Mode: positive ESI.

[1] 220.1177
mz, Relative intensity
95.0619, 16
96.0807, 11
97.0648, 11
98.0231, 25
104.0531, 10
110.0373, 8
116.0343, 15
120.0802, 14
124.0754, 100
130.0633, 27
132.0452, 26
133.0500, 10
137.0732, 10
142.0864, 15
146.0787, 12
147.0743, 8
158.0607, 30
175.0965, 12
Ion formula C9H18NO5+; adduct and structure open. RT = 0.5 min.
Chance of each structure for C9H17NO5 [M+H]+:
pantothenic acid, CC(C)(CO)C(O)C(=O)NCCC(=O)O (38%)
CC(=O)NC1C(C)OC(CO)C(O)C1O (7%)
CC(=O)OCC1(N)CC(O)OC(C)C1O (in silico) (3%)
not listed (52%)

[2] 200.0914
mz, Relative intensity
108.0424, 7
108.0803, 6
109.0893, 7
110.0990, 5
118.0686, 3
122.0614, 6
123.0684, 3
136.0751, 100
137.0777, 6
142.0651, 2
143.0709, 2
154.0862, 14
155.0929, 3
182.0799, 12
Ion formula C9H14NO4+; adduct and structure open. Another ion of the same compound would help confirm this. RT = 0.8 min

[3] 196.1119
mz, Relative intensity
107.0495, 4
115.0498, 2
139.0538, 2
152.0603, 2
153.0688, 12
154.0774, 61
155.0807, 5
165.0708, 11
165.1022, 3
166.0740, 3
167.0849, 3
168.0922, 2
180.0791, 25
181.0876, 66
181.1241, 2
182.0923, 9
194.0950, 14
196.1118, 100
Ion formula C14H14N+; adduct and structure open. RT = 4.6 min

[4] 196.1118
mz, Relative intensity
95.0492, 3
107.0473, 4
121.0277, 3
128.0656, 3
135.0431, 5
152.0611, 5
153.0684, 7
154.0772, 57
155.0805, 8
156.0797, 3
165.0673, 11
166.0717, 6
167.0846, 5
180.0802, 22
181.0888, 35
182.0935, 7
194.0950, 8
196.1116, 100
Ion formula C14H14N+; adduct and structure open. RT = 5.7 min

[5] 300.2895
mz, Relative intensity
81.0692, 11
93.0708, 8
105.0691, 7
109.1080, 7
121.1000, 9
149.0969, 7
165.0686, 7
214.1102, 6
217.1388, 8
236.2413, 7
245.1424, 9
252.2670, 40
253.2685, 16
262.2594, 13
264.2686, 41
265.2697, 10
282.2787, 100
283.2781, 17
Assigned ions: 282.2787 C18H36NO+, 264.2686 C18H34N+, 252.2670 C17H34N+. Ion formula C18H38NO2+; adduct and structure open. RT = 6.0 min

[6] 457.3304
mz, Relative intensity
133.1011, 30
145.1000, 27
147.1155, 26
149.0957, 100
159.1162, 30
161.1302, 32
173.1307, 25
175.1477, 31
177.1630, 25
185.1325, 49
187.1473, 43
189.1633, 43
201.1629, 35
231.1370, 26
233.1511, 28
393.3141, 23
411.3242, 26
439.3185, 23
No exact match. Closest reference: Betulonic acid, C=C(C)C1CCC2(C(=O)O)CCC3(C)C(CCC4C5(C)CCC(=O)C(C)(C)C5CCC43C)C12 ([M+H]+ 455.3520), shifted by +1.9793 (+O -CH2). That gives C29H44O4 ([M+H]+). The formula is firmer than the structure. RT = 6.4 min

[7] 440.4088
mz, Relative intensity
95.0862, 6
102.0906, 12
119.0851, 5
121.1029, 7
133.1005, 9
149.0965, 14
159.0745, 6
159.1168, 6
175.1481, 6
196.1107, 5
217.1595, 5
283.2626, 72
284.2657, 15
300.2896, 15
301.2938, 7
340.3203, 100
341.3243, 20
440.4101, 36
Main product ions: 340.3203 C21H42NO2+, 300.2896 C18H38NO2+, 283.2626 C18H35O2+. Likely formula C27H53NO3 ([M+H]+, ion C27H54NO3+). Class: Fatty Acyls. RT = 7.0 min.
Chance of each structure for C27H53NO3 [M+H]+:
CCCCCCCCCCCCCCCC(=O)OCCN1C(C)(C)CC(O)CC1(C)C (in silico) (21%)
not listed (79%)

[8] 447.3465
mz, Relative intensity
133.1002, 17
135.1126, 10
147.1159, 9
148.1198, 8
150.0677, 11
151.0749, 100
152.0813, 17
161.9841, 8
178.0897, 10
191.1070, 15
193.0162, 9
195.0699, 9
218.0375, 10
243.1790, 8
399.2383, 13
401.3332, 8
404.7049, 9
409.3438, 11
Ion formula C28H47O4+; adduct and structure open. Class: Prenol lipids. RT = 8.3 min.
Chance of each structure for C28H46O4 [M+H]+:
13'-Carboxy-gamma-tocopherol, Cc1c(O)cc2c(c1C)OC(C)(CCCC(C)CCCC(C)CCCC(C)C(=O)O)CC2 (21%)
not listed (79%)

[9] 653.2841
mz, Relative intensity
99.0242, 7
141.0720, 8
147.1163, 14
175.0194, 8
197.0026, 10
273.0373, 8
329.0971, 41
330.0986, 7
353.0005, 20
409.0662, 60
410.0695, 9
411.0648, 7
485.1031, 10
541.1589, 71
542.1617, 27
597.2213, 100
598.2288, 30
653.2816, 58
Formula C36H39F3N2O6 ([M+H]+), rings plus double bonds: 17. No structure assigned. RT = 8.7 min

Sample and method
Organism: Mus musculus
Instrument: impact
This injection: method: C18 RP-UHPLC, Bruker Maxis Impact, positive ESI; health: healthy; material: caecum tissue; extract: methanol-water (1:1)
Data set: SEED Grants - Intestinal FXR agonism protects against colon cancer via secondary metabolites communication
